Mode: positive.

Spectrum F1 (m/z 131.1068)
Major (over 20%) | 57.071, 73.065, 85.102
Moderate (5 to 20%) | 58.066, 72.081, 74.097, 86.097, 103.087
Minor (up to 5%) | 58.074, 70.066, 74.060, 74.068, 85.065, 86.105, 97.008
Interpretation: Fragments: 85.102 C6H13+, 73.065 C4H9O+, 57.071 C4H9+. C7H15O2+; most likely C7H14O2 as [M+H]+. No structure assigned. Confidence 0.92. Observed at 167 s.

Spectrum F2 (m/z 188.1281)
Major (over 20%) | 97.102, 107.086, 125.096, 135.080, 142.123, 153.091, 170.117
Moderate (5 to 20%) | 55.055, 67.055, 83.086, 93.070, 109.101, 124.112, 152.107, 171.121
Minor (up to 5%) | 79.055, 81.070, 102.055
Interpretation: Fragment formulas: 170.117 C9H16NO2+, 125.096 C8H13O+. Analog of Azelaic acid (O=C(O)CCCCCCCC(=O)O); mass difference -0.9840, +HN -O. (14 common, 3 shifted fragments) Ion C9H18NO3+, neutral C9H17NO3. The formula is firmer than the structure. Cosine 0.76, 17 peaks. Observed at 69 s.

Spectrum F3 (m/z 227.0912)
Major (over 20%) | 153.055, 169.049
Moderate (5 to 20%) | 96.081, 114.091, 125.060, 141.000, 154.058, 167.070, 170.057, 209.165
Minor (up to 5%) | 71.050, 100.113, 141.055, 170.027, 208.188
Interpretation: Main product ions: 169.049 C8H9O4+, 167.070 C9H11O3+, 153.055 C8H9O3+, 125.060 C7H9O2+. C11H15O5+; most likely C11H14O5 as [M+H]+. No structure assigned. Confidence 0.93. Observed at 117 s.
Ranked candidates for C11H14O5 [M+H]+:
  0.48 2,6-dimethoxy-1-acetonylquinol, COC1=CC(=O)C=C(OC)C1(O)CC(C)=O
  0.52 something else

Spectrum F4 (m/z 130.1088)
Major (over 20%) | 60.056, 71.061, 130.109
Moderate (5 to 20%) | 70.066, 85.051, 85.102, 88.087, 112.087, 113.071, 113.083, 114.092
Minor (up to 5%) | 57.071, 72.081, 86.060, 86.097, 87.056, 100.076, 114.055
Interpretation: Main product ions: 113.083 C4H9N4+, 88.087 C3H10N3+, 71.061 C3H7N2+. C4H12N5+; most likely C4H11N5 as [M+H]+. No structure assigned. Class: Organonitrogen compounds. Confidence 0.99. Observed at 61 s.

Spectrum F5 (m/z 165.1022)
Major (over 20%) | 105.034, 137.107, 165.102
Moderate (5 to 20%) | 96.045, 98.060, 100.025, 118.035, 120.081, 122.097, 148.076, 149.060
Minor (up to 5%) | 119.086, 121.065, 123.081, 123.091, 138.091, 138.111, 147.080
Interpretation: Peaks explained: 137.107 C8H13N2+, 122.097 C8H12N+, 105.034 C7H5O+, 98.060 C5H8NO+. The ion is C9H13N2O+. Confidence 0.92. Observed at 115 s.

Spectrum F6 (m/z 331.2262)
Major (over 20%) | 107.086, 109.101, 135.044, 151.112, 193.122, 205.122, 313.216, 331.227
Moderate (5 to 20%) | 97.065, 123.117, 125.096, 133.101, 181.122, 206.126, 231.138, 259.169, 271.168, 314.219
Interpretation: Fragments: 205.122 C13H17O2+, 109.101 C8H13+. The ion is C21H31O3+. Confidence 1.00. Observed at 80 s.

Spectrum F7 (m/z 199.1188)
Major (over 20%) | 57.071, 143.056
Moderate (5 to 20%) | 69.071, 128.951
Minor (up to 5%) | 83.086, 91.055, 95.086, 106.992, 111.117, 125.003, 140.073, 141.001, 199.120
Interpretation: Peaks explained: 143.056 C4H7N4O2+, 57.071 C4H9+. C8H15N4O2+; most likely C8H14N4O2 as [M+H]+. No structure assigned. Confidence 0.92. Observed at 187 s.

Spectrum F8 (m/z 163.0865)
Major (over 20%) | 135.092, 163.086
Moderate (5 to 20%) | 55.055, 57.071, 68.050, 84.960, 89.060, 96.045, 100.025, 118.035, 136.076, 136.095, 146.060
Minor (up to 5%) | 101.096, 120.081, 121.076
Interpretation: Peaks explained: 146.060 C9H8NO+, 136.076 C8H10NO+, 135.092 C8H11N2+, 96.045 C5H6NO+, 68.050 C4H6N+, 55.055 C4H7+. The ion is C9H11N2O+. Confidence 0.96. Observed at 156 s.
Ranked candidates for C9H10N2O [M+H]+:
  0.08 4-(2-formylpyrrol-1-yl)butanenitrile, N#CCCCn1cccc1C=O
  0.04 4-(5-formyl-1H-pyrrol-2-yl)butanenitrile, N#CCCCc1ccc(C=O)[nH]1
  0.03 bis(1H-pyrrol-2-yl)methanol, OC(c1ccc[nH]1)c1ccc[nH]1
  0.85 something else

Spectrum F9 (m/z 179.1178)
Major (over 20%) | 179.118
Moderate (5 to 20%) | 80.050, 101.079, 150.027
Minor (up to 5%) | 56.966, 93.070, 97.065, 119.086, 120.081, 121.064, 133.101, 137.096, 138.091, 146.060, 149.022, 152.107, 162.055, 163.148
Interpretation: Fragments: 152.107 C9H14NO+, 137.096 C9H13O+, 121.064 C8H9O+, 120.081 C8H10N+, 97.065 C6H9O+, 80.050 C5H6N+. The ion is C10H15N2O+. Confidence 0.95. Observed at 122 s.

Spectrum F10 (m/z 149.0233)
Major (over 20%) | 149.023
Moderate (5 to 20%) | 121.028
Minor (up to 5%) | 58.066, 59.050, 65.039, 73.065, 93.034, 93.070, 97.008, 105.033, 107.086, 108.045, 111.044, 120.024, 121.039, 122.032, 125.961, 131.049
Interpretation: Main product ions: 121.028 C7H5O2+, 93.034 C6H5O+, 65.039 C5H5+. The ion is C8H5O3+. Confidence 1.00. Observed at 84 s.

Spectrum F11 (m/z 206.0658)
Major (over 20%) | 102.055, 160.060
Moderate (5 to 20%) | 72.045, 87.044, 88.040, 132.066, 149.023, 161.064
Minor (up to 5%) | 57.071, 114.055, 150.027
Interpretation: Peaks explained: 160.060 C6H10NO4+, 102.055 C4H8NO2+, 88.040 C3H6NO2+, 72.045 C3H6NO+. C7H12NO6+; most likely C7H11NO6 as [M+H]+. No structure assigned. Class: Carboxylic acids and derivatives. Confidence 0.99. Observed at 80 s.
Ranked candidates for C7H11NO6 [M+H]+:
  0.18 2-[bis(carboxymethyl)amino]propanoic acid, CC(C(=O)O)N(CC(=O)O)CC(=O)O
  0.04 CC(=CN(CC(=O)O)CC(=O)O)OO
  0.78 something else

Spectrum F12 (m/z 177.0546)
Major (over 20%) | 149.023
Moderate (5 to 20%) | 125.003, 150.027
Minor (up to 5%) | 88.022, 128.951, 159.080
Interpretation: Monoethyl phthalate, CCOC(=O)c1ccccc1C(=O)O or a close isomer (C10H10O4, [M+H-H2O]+). Confidence 0.92. Observed at 179 s.
Ranked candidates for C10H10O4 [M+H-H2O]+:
  0.46 Monoethyl phthalate, CCOC(=O)c1ccccc1C(=O)O
  0.54 something else

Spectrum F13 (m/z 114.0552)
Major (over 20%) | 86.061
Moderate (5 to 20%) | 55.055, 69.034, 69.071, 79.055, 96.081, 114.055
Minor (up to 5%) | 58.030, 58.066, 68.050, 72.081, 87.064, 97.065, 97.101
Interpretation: The ion is C5H8NO2+. Confidence 1.00. Observed at 106 s.
Ranked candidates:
  0.08 Glutarimide, O=C1CCCC(=O)N1 as [M+H]+
  0.04 glutaramic acid, NC(=O)CCCC(=O)O as [M+H-H2O]+
  0.03 5-aminolevulinic acid, NCC(=O)CCC(=O)O as [M+H-H2O]+
  0.85 something else

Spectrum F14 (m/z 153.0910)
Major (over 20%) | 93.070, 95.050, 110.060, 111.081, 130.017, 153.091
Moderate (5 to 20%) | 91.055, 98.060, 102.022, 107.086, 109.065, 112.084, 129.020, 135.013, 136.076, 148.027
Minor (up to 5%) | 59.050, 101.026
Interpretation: Fragment formulas: 111.081 C7H11O+, 95.050 C6H7O+, 93.070 C7H9+. The ion is C9H13O2+. Possibly formed in the source. Confidence 0.99. Observed at 101 s.

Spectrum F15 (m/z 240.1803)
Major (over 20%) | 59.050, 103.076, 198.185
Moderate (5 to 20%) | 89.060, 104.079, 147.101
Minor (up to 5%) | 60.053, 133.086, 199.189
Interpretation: The ion is C10H26NO5+. This ion alone may not settle the call. Confidence 0.97. Observed at 195 s.

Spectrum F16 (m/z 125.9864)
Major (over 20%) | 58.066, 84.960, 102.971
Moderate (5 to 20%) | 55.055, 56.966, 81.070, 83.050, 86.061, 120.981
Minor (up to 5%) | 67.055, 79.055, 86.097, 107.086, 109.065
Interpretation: Unassigned. Observed at 154 s.

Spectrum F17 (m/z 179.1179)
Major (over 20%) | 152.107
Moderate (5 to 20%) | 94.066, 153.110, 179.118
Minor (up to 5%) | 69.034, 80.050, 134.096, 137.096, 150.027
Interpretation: Fragment formulas: 152.107 C9H14NO+, 94.066 C6H8N+. The ion is C10H15N2O+. Confidence 1.00. Observed at 184 s.

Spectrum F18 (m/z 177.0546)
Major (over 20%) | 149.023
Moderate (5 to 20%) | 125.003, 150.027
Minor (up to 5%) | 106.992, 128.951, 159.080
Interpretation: The ion is C10H9O3+. Possibly formed in the source. Confidence 0.96. Observed at 26 s.

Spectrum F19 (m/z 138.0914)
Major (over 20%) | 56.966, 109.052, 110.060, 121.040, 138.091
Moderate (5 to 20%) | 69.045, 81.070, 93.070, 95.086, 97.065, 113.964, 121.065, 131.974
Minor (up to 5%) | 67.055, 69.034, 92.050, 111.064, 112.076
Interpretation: Peaks explained: 121.065 C8H9O+, 110.060 C6H8NO+, 93.070 C7H9+, 81.070 C6H9+. C8H12NO+; most likely C8H11NO as [M+H]+. No structure assigned. Confidence 0.93. Observed at 19 s.
Ranked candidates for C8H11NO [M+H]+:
  0.10 4-(ethylamino)phenol, CCNc1ccc(O)cc1
  0.90 something else

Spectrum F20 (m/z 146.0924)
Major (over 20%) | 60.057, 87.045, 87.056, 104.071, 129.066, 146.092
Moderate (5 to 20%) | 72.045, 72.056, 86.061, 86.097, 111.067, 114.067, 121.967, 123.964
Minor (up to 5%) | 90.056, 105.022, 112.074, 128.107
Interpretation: C5H12N3O2+; most likely C5H11N3O2 as [M+H]+. No structure assigned. Class: Carboxylic acids and derivatives. Confidence 0.99. Observed at 64 s.

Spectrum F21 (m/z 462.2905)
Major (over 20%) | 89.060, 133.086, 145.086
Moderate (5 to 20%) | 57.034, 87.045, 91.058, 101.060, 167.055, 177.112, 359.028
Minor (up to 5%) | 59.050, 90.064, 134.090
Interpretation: Peaks explained: 133.086 C6H13O3+, 89.060 C4H9O2+. C19H44NO11+; most likely C19H40O11 as [M+NH4]+. No structure assigned. Class: Glycerolipids. Confidence 0.98. Observed at 162 s.
Ranked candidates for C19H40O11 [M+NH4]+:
  0.06 OCCOCCOCCOCCOCC(O)COCCOCCOCCOCCO (in silico)
  0.05 OCCOCCOCCOCCOCCOCC(O)COCCOCCOCCO (in silico)
  0.89 something else

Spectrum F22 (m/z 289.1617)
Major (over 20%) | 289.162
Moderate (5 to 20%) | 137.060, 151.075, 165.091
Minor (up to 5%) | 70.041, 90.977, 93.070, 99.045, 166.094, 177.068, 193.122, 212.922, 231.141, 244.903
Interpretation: C12H26NaO6+; most likely C12H26O6 as [M+Na]+. No structure assigned. This ion alone may not settle the call. Confidence 0.93. Observed at 157 s.

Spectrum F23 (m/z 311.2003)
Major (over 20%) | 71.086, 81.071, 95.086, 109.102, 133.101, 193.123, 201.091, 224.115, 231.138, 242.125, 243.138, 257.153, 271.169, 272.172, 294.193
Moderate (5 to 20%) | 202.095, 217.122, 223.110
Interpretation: Fragment formulas: 271.169 C18H23O2+, 201.091 C13H13O2+, 193.123 C12H17O2+, 133.101 C10H13+, 109.102 C8H13+, 81.071 C6H9+. The ion is C21H27O2+. Confidence 0.93. Observed at 48 s.

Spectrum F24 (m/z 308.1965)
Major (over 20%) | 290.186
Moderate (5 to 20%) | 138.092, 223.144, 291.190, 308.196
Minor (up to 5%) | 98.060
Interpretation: Assigned ions: 290.186 C16H24N3O2+, 223.144 C12H19N2O2+, 138.092 C8H12NO+. The ion is C16H26N3O3+. Confidence 0.99. Observed at 139 s.

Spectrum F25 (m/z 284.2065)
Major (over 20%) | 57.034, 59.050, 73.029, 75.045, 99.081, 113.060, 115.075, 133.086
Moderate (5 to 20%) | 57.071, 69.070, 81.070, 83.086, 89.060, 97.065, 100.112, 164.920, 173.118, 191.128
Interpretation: Main product ions: 115.075 C6H11O2+, 75.045 C3H7O2+, 57.034 C3H5O+. C12H30NO6+; most likely C12H26O6 as [M+NH4]+. No structure assigned. Confidence 0.98. Observed at 157 s.
Ranked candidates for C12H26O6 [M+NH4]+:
  0.30 1-[2,3-bis(2-hydroxypropoxy)propoxy]propan-2-ol, CC(O)COCC(COCC(C)O)OCC(C)O
  0.04 3-[2,3-bis(3-hydroxypropoxy)propoxy]propan-1-ol, OCCCOCC(COCCCO)OCCCO
  0.66 something else

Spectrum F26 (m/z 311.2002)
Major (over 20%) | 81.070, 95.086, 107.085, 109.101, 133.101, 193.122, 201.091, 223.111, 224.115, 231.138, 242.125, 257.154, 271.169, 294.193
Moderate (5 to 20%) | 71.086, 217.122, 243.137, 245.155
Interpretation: Peaks explained: 271.169 C18H23O2+, 231.138 C15H19O2+, 201.091 C13H13O2+, 193.122 C12H17O2+, 133.101 C10H13+, 81.070 C6H9+. The ion is C21H27O2+. Confidence 0.93. Observed at 9 s.

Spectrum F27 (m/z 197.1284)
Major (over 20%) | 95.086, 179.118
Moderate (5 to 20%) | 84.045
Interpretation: Fragments: 179.118 C10H15N2O+, 95.086 C7H11+, 84.045 C4H6NO+. C10H17N2O2+; most likely C10H16N2O2 as [M+H]+. No structure assigned. Confidence 0.94. Observed at 120 s.

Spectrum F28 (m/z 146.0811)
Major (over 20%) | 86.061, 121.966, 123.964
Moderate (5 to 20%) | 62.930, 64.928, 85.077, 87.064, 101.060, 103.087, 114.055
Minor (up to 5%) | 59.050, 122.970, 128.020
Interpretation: Fragments: 114.055 C5H8NO2+, 101.060 C5H9O2+, 86.061 C4H8NO+. C6H12NO3+; most likely C6H11NO3 as [M+H]+. No structure assigned. Confidence 0.97. Observed at 105 s.

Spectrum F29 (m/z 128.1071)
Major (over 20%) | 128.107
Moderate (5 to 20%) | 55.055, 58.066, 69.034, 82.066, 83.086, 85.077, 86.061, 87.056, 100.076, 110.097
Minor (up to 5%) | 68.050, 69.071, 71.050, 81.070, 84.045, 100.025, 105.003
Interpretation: Fragment formulas: 100.076 C5H10NO+, 86.061 C4H8NO+, 83.086 C6H11+, 69.034 C4H5O+, 58.066 C3H8N+, 55.055 C4H7+. The ion is C7H14NO+. Confidence 0.99. Observed at 87 s.

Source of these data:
Organism listed for the study: Water
Preparation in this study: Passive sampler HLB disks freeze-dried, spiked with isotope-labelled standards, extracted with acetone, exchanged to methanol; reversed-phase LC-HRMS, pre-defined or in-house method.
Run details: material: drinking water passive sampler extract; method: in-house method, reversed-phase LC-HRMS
